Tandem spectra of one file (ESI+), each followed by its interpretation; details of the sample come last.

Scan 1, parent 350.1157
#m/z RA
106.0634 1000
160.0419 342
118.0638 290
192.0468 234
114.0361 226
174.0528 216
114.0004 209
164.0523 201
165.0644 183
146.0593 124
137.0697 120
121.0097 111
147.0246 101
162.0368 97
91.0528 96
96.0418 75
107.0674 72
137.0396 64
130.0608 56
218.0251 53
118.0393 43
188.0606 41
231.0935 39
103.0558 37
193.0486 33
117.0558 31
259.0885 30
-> Tentative: Ampicillin (C16H19N3O4S, [M+H]+), CC1(C)SC2C(NC(=O)C(N)c3ccccc3)C(=O)N2C1C(=O)O, or a close isomer. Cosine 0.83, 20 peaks. RT = 145 s.
Fragment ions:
91.0528 C7H7+
106.0634 C7H8N+
114.0004 C4H4NOS+
114.0361 C5H8NS+
118.0638 C8H8N+
121.0097 C7H5S+
137.0697 C7H9N2O+
146.0593 C9H8NO+
147.0246 C9H7S+
160.0419 C6H10NO2S+
162.0368 C9H8NS+
164.0523 C9H10NS+
165.0644 C8H9N2O2+
174.0528 C10H8NO2+
192.0468 C10H10NOS+
218.0251 C11H8NO2S+
259.0885 C14H15N2OS+ (C2H5NO3 lost)

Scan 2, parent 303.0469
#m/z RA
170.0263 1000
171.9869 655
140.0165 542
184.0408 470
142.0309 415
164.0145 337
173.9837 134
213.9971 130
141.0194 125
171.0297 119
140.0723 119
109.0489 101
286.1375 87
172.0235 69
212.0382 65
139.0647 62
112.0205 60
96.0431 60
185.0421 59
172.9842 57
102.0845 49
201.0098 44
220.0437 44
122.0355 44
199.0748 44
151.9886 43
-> Likely formula C11H14N2O4S2 ([M+H]+, ion C11H15N2O4S2+). Class: Carboxylic acids and derivatives. Estimated probability 0.93. RT = 51 s.
Possible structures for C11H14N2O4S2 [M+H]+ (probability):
0.11 CC(=O)Nc1ccc(O)cc1SSCC(N)C(=O)O (in silico)
0.09 CC(=O)Nc1ccc(O)c(SSCC(N)C(=O)O)c1 (in silico)
0.80 not listed
Fragment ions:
96.0431 C5H6NO+
109.0489 C3H9O4+
112.0205 C5H6NS+
140.0165 C6H6NOS+
142.0309 C6H8NOS+
164.0145 C8H6NOS+
170.0263 C7H8NO2S+
171.9869 C6H6NOS2+
172.0235 C7H10NS2+
172.9842 C5H5N2OS2+
173.9837 C5H4NO4S+
184.0408 C8H10NO2S+
213.9971 C8H8NO2S2+ (C3H7NO2 lost)

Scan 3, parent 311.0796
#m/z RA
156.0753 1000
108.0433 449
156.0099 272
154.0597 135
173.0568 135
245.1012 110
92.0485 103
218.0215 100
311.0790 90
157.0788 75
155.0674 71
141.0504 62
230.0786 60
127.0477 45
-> The ion is C12H15N4O4S+. Estimated probability 1.00. RT = 230 s.
Fragment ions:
92.0485 C6H6N+
108.0433 C6H6NO+
127.0477 C5H7N2O2+
154.0597 C6H8N3O2+
156.0099 C6H6NO2S+
156.0753 C6H10N3O2+
218.0215 C6H8N3O4S+ (C6H7N lost)
245.1012 C12H13N4O2+ (H2O2S lost)
311.0790 precursor

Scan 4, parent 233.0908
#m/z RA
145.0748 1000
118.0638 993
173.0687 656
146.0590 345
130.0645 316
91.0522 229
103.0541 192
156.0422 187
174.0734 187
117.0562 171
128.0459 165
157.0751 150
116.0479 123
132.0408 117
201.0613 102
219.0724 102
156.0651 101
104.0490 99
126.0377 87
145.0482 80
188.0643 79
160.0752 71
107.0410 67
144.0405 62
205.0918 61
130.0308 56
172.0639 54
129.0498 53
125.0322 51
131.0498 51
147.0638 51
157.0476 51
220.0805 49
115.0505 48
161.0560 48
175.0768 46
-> The ion is C12H13N2O3+. Estimated probability 0.99. RT = 180 s.
Fragment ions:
91.0522 C7H7+
103.0541 C8H7+
104.0490 C7H6N+
115.0505 C4H7N2O2+
116.0479 C8H6N+
118.0638 C8H8N+
125.0322 C5H5N2O2+
130.0645 C9H8N+
131.0498 C9H7O+
145.0748 C9H9N2+ (C3H4O3 lost)
146.0590 C9H8NO+ (C3H5NO2 lost)
156.0422 C10H6NO+ (C2H7NO2 lost)
156.0651 C7H10NO3+ (C5H3N lost)
157.0751 C10H9N2+ (C2H4O3 lost)
160.0752 C10H10NO+ (C2H3NO2 lost)
173.0687 C10H9N2O+ (C2H4O2 lost)
219.0724 C11H11N2O3+ (CH2 lost)

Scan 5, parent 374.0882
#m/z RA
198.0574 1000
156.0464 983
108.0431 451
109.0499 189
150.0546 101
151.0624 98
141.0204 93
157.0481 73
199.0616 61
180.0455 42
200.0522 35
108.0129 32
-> Likely formula C15H19NO8S ([M+H]+, ion C15H20NO8S+). Estimated probability 0.99. RT = 68 s.
Possible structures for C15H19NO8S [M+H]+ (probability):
0.45 CSc1cc(NC(C)=O)ccc1OC1OC(C(=O)O)C(O)C(O)C1O
0.03 CSc1cc(OC2OC(C(=O)O)C(O)C(O)C2O)ccc1NC(C)=O (in silico)
0.52 not listed
Fragment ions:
108.0431 C6H6NO+
109.0499 C3H9O4+
141.0204 C3H9O4S+
150.0546 C8H8NO2+
156.0464 C7H10NOS+
180.0455 C9H10NOS+
198.0574 C9H12NO2S+

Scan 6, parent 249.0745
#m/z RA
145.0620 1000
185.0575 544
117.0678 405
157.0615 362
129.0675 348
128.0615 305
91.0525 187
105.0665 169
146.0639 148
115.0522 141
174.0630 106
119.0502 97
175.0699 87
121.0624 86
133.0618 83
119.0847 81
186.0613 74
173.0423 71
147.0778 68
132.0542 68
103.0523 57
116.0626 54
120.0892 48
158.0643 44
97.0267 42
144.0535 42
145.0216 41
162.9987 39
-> Likely formula C13H12O5 ([M+H]+, ion C13H13O5+). Estimated probability 0.96. RT = 155 s.
Fragment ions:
91.0525 C7H7+
97.0267 C5H5O2+
103.0523 C8H7+
115.0522 C9H7+
117.0678 C9H9+
119.0502 C8H7O+
119.0847 C9H11+
121.0624 C8H9O+
129.0675 C10H9+
145.0620 C10H9O+
147.0778 C10H11O+
173.0423 C7H9O5+ (C6H4 lost)
185.0575 C12H9O2+ (CH2O2 + H2O lost)

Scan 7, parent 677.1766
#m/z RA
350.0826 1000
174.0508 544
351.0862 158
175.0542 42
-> The ion is C28H34N2NaO16+. Class: Organooxygen compounds. Estimated probability 0.92. RT = 26 s.
Fragment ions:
174.0508 C8H9NNaO2+

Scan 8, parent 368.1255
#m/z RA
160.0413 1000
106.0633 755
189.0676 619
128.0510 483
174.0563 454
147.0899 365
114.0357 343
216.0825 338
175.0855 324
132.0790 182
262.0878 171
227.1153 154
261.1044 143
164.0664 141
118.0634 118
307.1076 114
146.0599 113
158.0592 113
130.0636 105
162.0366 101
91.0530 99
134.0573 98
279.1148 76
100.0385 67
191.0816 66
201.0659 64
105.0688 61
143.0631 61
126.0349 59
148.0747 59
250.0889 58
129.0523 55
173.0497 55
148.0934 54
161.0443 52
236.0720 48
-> Likely formula C16H21N3O5S ([M+H]+, ion C16H22N3O5S+). Estimated probability 0.96. RT = 61 s.
Possible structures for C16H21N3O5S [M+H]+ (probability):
0.48 CC1(C)SC(C(NC(=O)C(N)c2ccccc2)C(=O)O)NC1C(=O)O
0.52 not listed
Fragment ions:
91.0530 C7H7+
100.0385 C4H6NO2+
105.0688 C8H9+
106.0633 C7H8N+
114.0357 C5H8NS+
118.0634 C8H8N+
128.0510 C6H10NS+
130.0636 C9H8N+
132.0790 C9H10N+
143.0631 C6H11N2S+
146.0599 C9H8NO+
147.0899 C9H11N2+
148.0747 C9H10NO+
158.0592 C10H8NO+
160.0413 C6H10NO2S+
162.0366 C9H8NS+
164.0664 C4H10N3O4+
174.0563 C7H12NO2S+
175.0855 C10H11N2O+
216.0825 C13H14NS+
227.1153 C14H15N2O+
236.0720 C12H14NO2S+
250.0889 C13H16NO2S+
261.1044 C14H17N2OS+
262.0878 C14H16NO2S+
279.1148 C14H19N2O2S+ (C2H3NO3 lost)
307.1076 C15H19N2O3S+ (CH3NO2 lost)

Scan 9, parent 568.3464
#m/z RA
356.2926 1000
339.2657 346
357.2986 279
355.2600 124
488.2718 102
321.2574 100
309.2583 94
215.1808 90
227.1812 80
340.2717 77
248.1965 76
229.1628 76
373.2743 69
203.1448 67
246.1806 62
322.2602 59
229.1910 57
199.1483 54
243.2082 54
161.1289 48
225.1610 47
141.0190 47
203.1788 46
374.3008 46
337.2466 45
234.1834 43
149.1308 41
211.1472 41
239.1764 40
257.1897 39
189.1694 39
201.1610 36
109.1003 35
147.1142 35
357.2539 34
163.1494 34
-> Likely formula C30H49NO9 ([M+H]+, ion C30H50NO9+). Estimated probability 0.88. RT = 295 s.
Possible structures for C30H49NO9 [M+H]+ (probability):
0.20 CC(CCC(N)=O)C1CCC2C3CCC4CC(OC5OC(C(=O)O)C(O)C(O)C5O)CCC4(C)C3CC(O)C12C (in silico)
0.80 not listed
Fragment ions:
141.0190 C6H5O4+
149.1308 C11H17+
199.1483 C15H19+
203.1788 C15H23+
211.1472 C16H19+
225.1610 C17H21+
229.1910 C17H25+
234.1834 C15H24NO+
239.1764 C18H23+
243.2082 C18H27+
309.2583 C23H33+
322.2602 C16H36NO5+
339.2657 C24H35O+
355.2600 C24H35O2+
356.2926 C24H38NO+
374.3008 C24H40NO2+

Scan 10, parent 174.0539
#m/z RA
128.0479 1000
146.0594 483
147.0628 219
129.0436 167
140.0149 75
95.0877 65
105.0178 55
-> Likely formula C10H7NO2 ([M+H]+, ion C10H8NO2+). Estimated probability 0.95. RT = 69 s.
Possible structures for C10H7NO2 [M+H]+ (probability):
0.45 2-quinolinecarboxylic acid, O=C(O)c1ccc2ccccc2n1
0.55 not listed
Fragment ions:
128.0479 C9H6N+ (CH2O2 lost)
146.0594 C9H8NO+ (CO lost)

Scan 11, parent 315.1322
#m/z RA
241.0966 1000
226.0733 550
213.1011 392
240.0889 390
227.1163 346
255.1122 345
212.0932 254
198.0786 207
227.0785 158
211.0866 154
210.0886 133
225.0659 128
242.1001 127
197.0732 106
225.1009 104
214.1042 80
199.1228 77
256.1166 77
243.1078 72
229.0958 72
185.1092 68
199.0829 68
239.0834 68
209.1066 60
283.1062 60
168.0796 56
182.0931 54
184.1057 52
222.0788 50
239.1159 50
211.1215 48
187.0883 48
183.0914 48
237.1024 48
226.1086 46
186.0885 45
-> Likely formula C17H18N2O4 ([M+H]+, ion C17H19N2O4+). Estimated probability 0.92. RT = 261 s.
Fragment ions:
168.0796 C12H10N+
183.0914 C12H11N2+
186.0885 C12H12NO+
199.1228 C13H15N2+
209.1066 C14H13N2+
210.0886 C14H12NO+
211.0866 C13H11N2O+
211.1215 C14H15N2+
213.1011 C13H13N2O+
225.0659 C13H9N2O2+ (C4H10O2 lost)
225.1009 C14H13N2O+ (C3H6O3 lost)
227.1163 C14H15N2O+ (C3H4O3 lost)
229.0958 C13H13N2O2+ (C4H6O2 lost)
237.1024 C15H13N2O+ (C2H6O3 lost)
239.1159 C15H15N2O+ (C2H4O3 lost)
241.0966 C14H13N2O2+ (C3H6O2 lost)
255.1122 C15H15N2O2+ (C2H4O2 lost)
283.1062 C16H15N2O3+ (CH4O lost)

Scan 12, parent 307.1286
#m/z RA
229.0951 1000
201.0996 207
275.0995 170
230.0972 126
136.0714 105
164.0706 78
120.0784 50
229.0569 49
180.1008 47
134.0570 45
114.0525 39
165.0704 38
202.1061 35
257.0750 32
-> The ion is C15H19N2O5+. Estimated probability 0.95. RT = 265 s.
Fragment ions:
120.0784 C8H10N+
164.0706 C9H10NO2+
180.1008 C10H14NO2+
201.0996 C12H13N2O+
229.0569 C12H9N2O3+ (C3H10O2 lost)
229.0951 C13H13N2O2+ (C2H6O3 lost)
275.0995 C14H15N2O4+ (CH4O lost)

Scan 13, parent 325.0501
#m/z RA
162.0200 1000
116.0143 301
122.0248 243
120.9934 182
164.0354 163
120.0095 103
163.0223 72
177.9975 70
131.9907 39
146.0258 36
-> Neutral formula C10H16N2O6S2 ([M+H]+); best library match N,N'-Diacetyl-L-cystine, SMILES CC(=O)NC(CSSCC(NC(C)=O)C(=O)O)C(=O)O. Belongs to Carboxylic acids and derivatives. RT = 35 s.
Fragment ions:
116.0143 C4H6NOS+
120.0095 C3H6NO2S+
120.9934 C3H5O3S+
146.0258 C5H8NO2S+
162.0200 C5H8NO3S+ (*SCC(NC(C)=O)C(=O)O)
164.0354 C5H10NO3S+ (*SCC(NC(C)=O)C(=O)O)
177.9975 C5H8NO2S2+

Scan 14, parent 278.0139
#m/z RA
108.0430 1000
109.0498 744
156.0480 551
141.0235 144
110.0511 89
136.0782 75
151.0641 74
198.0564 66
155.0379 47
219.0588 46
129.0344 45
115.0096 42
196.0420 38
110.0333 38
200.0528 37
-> Likely formula C9H11NO5S2 ([M+H]+, ion C9H12NO5S2+). Class: Organic sulfuric acids and derivatives. Estimated probability 0.97. RT = 70 s.
Possible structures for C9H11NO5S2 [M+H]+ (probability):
0.40 3-(methylthio)acetaminophen sulfate, CSc1cc(NC(C)=O)ccc1OS(=O)(=O)O
0.60 not listed
Fragment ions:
108.0430 C6H6NO+
109.0498 C3H9O4+
156.0480 C7H10NOS+
198.0564 C9H12NO2S+ (SO3 lost)

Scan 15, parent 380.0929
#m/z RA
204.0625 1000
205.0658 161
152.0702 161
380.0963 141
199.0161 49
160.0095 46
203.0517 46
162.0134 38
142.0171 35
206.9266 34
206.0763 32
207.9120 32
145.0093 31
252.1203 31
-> Likely formula C15H19NO9 ([M+Na]+, ion C15H19NNaO9+). Estimated probability 0.93. RT = 34 s.
Fragment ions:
152.0702 C8H10NO2+
160.0095 CH6NO8+
204.0625 C9H11NNaO3+
380.0963 precursor

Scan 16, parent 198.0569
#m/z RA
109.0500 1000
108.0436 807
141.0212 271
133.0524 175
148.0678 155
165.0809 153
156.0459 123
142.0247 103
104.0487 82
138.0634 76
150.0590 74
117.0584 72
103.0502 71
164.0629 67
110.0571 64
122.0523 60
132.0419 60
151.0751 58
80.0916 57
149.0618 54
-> The ion is C9H12NO2S+. Estimated probability 1.00. RT = 62 s.
Fragment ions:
104.0487 C7H6N+ (C2H6O2S lost)
108.0436 C6H6NO+ (C3H6OS lost)
132.0419 C8H6NO+ (CH6OS lost)
151.0751 C9H11O2+ (HNS lost)
156.0459 C7H10NOS+ (C2H2O lost)

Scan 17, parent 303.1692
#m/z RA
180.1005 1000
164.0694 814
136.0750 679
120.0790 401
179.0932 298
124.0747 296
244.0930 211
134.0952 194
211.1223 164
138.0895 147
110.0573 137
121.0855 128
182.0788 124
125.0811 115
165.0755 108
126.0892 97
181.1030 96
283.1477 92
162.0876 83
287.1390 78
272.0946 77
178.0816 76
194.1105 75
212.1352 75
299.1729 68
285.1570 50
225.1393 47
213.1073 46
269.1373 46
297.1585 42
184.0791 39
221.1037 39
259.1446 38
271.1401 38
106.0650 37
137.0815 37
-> The ion is best explained as C17H23N2O3+. RT = 268 s.
Fragment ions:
120.0790 C8H10N+
121.0855 C5H13O3+
124.0747 C7H10NO+
126.0892 C7H12NO+
134.0952 C9H12N+
136.0750 C8H10NO+
138.0895 C8H12NO+
164.0694 C9H10NO2+
180.1005 C10H14NO2+
182.0788 C9H12NO3+
211.1223 C14H15N2+ (C3H8O3 lost)
225.1393 C15H17N2+ (C2H6O3 lost)
244.0930 C14H14NO3+ (C3H9N lost)
285.1570 C17H21N2O2+ (H2O lost)
287.1390 C16H19N2O3+ (CH4 lost)

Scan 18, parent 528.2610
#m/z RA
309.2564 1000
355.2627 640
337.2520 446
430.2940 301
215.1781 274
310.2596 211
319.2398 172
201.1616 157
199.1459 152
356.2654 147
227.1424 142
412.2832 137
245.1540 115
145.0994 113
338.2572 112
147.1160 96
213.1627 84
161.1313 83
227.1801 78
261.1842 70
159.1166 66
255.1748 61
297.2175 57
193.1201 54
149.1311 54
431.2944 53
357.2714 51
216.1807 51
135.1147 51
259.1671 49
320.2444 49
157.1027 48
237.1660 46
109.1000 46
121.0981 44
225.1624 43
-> Likely formula C26H41NO8S ([M+H]+, ion C26H42NO8S+). Class: Steroids and steroid derivatives. Estimated probability 0.97. RT = 270 s.
Possible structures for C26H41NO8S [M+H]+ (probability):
0.21 CC(CCC(=O)NCC(=O)O)C1CCC2C3CCC4CC(OS(=O)(=O)O)CCC4(C)C3CC(=O)C12C (in silico)
0.79 not listed
Fragment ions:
109.1000 C8H13+
135.1147 C10H15+
145.0994 C11H13+
147.1160 C11H15+
149.1311 C11H17+
157.1027 C9H17S+
159.1166 C12H15+
161.1313 C12H17+
193.1201 C12H17O2+
199.1459 C15H19+
201.1616 C15H21+
213.1627 C16H21+
215.1781 C16H23+
225.1624 C17H21+
259.1671 C17H23O2+
297.2175 C21H29O+
412.2832 C23H42NO3S+
430.2940 C26H40NO4+ (H2O4S lost)

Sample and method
Sample origin: Homo sapiens
Instrument: maXis
Sample metadata: material: plasma
Data set: S aureus infection biomarkers
MassIVE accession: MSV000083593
